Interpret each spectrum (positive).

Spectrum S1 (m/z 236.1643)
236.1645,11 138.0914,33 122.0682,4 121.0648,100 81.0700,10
C14H21NO2, [M+H]+, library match (level 2). SMILES CCCCCC(=O)NCCc1ccc(O)cc1. Observed at 2.9 min.

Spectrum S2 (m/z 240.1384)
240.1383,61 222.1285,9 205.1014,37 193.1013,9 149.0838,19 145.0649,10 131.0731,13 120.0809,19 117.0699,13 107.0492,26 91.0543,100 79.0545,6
Main product ions: 205.1014 C16H13+, 120.0809 C8H10N+, 107.0492 C7H7O+, 91.0543 C7H7+. C16H18NO+; most likely C16H17NO as [M+H]+. No structure assigned. Confidence 0.92. Observed at 2.5 min.
Possible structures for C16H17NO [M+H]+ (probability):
- 3-amino-1,4-diphenylbutan-2-one, NC(Cc1ccccc1)C(=O)Cc1ccccc1 (0.50)
- none of these (0.50)

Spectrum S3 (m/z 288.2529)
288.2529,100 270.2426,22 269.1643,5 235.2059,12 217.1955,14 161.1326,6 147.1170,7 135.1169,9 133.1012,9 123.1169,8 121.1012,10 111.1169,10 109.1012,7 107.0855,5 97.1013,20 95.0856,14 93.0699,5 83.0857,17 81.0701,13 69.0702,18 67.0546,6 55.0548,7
Composition C16H34NO3+; not identified further. Confidence 0.98. Observed at 2.4 min.

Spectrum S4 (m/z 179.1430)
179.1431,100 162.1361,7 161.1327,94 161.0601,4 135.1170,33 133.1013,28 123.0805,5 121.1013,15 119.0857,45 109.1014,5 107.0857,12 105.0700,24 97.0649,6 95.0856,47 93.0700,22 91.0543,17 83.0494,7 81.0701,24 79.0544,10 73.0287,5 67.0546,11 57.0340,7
Fragment formulas: 161.1327 C12H17+, 135.1170 C10H15+, 133.1013 C10H13+, 119.0857 C9H11+, 95.0856 C7H11+, 81.0701 C6H9+. Level 3: related to the [M+H-2H2O]+ ion of 10-Hydroxydecanoic acid, O=C(O)CCCCCCCCCO, with +C2H2 (+26.0157 Da). 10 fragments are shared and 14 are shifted. That gives C12H19O+. Reads as C2H2 more (two carbons and a double bond). The formula is firmer than the structure. Observed at 2.4 min.

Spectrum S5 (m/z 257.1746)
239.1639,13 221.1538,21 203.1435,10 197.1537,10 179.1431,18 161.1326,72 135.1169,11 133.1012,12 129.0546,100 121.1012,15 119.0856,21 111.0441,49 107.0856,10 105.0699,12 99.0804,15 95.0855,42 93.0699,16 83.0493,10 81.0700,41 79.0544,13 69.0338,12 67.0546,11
Composition C14H25O4+; not identified further. Confidence 1.00. Observed at 2.8 min.

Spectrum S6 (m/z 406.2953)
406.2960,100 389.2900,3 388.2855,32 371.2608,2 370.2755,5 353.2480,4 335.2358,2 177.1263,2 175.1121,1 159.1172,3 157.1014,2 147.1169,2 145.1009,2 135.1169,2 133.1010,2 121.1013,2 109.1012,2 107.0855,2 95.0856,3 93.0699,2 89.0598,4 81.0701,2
Fragment formulas: 388.2855 C24H38NO3+, 370.2755 C24H36NO2+, 159.1172 C12H15+, 95.0856 C7H11+. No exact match. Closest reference: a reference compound, COC(=O)CCC(C)C1CCC2C3CC(=O)C4CC(O)CCC4(C)C3CCC12C ([M+H]+ 405.2999), shifted by +0.9952 (+N -CH). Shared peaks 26, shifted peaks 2. That gives C24H39NO4 ([M+H]+). The link is tentative. Observed at 2.7 min.

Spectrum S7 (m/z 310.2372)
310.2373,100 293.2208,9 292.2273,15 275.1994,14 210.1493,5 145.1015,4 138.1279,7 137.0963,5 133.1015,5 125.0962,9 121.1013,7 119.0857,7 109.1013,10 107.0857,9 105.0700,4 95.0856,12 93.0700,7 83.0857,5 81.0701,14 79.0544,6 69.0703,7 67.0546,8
Composition C18H32NO3+; not identified further. Confidence 1.00. Observed at 2.5 min.

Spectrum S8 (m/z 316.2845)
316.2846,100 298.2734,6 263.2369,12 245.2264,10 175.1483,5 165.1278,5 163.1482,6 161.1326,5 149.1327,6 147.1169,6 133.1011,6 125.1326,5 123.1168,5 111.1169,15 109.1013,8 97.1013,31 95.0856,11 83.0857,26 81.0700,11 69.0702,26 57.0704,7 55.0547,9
Composition C18H38NO3+; not identified further. Confidence 1.00. Observed at 2.7 min.

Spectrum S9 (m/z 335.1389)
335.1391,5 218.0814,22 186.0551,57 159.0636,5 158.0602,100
C20H19N2O3+; most likely C20H18N2O3 as [M+H]+. No structure assigned. Confidence 0.75. Observed at 2.5 min.

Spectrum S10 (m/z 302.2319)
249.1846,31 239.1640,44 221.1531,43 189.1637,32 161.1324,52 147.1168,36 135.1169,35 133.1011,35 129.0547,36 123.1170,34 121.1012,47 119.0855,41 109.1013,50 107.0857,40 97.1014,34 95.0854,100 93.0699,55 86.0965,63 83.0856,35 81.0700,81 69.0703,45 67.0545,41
Assigned ions: 161.1324 C12H17+, 121.1012 C9H13+, 109.1013 C8H13+, 95.0854 C7H11+, 93.0699 C7H9+, 81.0700 C6H9+. Composition C16H32NO4+; not identified further. Confidence 1.00. Observed at 2.8 min.

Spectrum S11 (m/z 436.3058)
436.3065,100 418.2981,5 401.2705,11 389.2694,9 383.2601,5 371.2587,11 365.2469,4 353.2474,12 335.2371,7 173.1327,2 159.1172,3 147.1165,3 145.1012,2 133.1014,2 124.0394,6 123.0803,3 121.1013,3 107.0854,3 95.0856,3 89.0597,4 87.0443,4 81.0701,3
Main product ions: 371.2587 C24H35O3+, 353.2474 C24H33O2+. Composition C25H42NO5+; not identified further. Confidence 0.99. Observed at 2.8 min.

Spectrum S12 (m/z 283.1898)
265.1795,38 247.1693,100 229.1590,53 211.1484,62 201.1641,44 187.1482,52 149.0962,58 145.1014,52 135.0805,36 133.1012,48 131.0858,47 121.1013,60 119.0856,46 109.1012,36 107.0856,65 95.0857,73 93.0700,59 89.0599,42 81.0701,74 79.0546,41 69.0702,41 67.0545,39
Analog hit: FA 18:2;O3 | [M+H-H2O]+ | delta -28.0313 | -C2H4. (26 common, 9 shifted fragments) Ion formula C16H27O4+. The scaffold is a hypothesis. Observed at 2.6 min.

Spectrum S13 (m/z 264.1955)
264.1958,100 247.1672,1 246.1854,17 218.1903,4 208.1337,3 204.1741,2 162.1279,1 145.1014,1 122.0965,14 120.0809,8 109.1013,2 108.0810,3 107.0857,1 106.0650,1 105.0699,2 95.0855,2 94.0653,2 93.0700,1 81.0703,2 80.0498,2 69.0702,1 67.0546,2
Composition C16H26NO2+; not identified further. Confidence 0.99. Observed at 2.7 min.

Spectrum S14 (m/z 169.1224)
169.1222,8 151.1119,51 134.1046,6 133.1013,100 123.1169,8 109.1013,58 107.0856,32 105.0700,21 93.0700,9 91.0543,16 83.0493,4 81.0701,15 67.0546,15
Composition C10H17O2+; not identified further. Confidence 1.00. Observed at 2.5 min.

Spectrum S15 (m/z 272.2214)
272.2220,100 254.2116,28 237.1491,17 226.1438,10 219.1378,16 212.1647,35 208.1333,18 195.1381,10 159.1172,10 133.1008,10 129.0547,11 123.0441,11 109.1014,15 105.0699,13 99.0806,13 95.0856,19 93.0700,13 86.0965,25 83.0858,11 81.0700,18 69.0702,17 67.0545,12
Main product ions: 254.2116 C15H28NO2+, 212.1647 C12H22NO2+. Tentative composition C15H30NO3+. Confidence 0.86. Observed at 2.4 min.

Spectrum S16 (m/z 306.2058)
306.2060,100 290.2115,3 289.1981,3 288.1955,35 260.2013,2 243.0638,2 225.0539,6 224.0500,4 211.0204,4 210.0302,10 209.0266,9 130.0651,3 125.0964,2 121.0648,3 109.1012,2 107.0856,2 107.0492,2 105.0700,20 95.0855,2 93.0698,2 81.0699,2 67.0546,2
Composition C18H28NO3+; not identified further. Confidence 0.99. Observed at 2.5 min.

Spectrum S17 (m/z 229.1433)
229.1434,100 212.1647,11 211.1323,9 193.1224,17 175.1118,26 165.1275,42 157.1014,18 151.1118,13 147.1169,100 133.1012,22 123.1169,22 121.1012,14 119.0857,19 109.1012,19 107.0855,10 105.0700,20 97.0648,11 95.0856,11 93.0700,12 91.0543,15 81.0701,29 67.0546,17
C12H20O4, [M+H]+: FA 12:2;O2 or an isomer (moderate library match). The places of the oxygens and of any double bond are not determined. Observed at 2.4 min.

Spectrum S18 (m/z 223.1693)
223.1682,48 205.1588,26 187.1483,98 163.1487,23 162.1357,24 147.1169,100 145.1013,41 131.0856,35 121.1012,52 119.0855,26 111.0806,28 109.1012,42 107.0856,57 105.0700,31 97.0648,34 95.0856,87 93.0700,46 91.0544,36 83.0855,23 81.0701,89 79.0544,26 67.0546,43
Fragments: 187.1483 C14H19+, 147.1169 C11H15+, 95.0856 C7H11+, 81.0701 C6H9+. Composition C14H23O2+; not identified further. Confidence 1.00. Observed at 2.8 min.

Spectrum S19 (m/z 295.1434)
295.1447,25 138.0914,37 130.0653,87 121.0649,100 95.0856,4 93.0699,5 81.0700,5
Composition C18H19N2O2+; not identified further. Likely class: Indoles and derivatives. Confidence 1.00. Observed at 2.8 min.

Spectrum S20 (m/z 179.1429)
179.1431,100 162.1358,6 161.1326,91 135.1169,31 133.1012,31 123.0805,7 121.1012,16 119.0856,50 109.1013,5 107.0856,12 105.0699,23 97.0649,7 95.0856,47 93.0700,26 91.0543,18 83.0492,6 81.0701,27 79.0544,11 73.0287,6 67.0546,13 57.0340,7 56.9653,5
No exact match. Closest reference: 10-Hydroxydecanoic acid, O=C(O)CCCCCCCCCO ([M+H-2H2O]+ 153.1274), shifted by +26.0157 (+C2H2). 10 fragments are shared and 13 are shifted. Ion formula C12H19O+. Probably C2H2 more (two carbons and a double bond); the site is not known. Treat the relationship as a lead only. Observed at 2.9 min.

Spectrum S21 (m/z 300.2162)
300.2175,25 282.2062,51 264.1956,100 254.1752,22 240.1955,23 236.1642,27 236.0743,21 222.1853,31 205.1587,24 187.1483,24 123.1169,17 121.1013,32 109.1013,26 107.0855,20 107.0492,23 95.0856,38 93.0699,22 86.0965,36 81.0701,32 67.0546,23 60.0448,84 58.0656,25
Peaks explained: 282.2062 C16H28NO3+, 264.1956 C16H26NO2+, 121.1013 C9H13+, 95.0856 C7H11+, 86.0965 C5H12N+, 60.0448 C2H6NO+. C16H30NO4+; most likely C16H29NO4 as [M+H]+. No structure assigned. Confidence 0.82. Observed at 2.8 min.

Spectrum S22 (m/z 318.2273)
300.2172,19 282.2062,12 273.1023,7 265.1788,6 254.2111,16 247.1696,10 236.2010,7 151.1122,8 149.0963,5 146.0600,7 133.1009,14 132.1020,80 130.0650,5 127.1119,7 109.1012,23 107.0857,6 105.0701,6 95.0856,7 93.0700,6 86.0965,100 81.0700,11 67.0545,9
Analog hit: 3-hydroxydecanoyl leucine | CCCCCCCC(O)CC(=O)NC(CC(C)C)C(=O)O | [M+H]+ | delta +15.9949 | +O. (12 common, 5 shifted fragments) Likely C16H31NO5, observed as [M+H]+. The link is tentative. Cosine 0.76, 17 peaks. Observed at 2.6 min.

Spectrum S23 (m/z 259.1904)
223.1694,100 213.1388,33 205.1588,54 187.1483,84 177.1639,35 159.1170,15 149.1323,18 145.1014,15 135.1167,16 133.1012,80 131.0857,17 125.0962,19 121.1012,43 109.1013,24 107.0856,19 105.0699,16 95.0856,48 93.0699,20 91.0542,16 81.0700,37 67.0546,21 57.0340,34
C14H27O4+; most likely C14H26O4 as [M+H]+. No structure assigned. Confidence 0.86. Observed at 2.8 min.

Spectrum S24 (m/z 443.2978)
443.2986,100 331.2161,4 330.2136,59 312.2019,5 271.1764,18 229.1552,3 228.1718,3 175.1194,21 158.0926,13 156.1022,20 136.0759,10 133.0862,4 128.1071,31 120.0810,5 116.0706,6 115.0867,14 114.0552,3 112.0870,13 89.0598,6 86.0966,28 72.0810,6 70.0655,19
C20H39N6O5+; most likely C20H38N6O5 as [M+H]+. No structure assigned. Confidence 0.98. Observed at 2.4 min.

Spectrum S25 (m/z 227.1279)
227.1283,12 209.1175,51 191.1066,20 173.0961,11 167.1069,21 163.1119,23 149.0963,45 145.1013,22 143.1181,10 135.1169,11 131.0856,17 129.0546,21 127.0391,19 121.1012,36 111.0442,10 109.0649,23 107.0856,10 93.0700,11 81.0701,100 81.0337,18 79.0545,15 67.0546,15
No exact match. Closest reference: a known compound, CC(=O)CCCCC(=O)CCCCC(=O)O ([M+H-H2O]+ 211.1329), shifted by +15.9949 (+O). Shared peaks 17, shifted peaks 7. That gives C12H19O4+. The scaffold is a hypothesis. Observed at 2.4 min.

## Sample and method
Source given for the study: environmental samples
Acquired on: Q Exactive
Preparation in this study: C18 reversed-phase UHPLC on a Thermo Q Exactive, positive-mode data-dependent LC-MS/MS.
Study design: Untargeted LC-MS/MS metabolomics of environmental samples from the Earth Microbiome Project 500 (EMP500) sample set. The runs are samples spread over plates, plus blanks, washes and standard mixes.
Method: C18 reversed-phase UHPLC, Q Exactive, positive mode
Data set: EMP 500 Metabolomics
Repository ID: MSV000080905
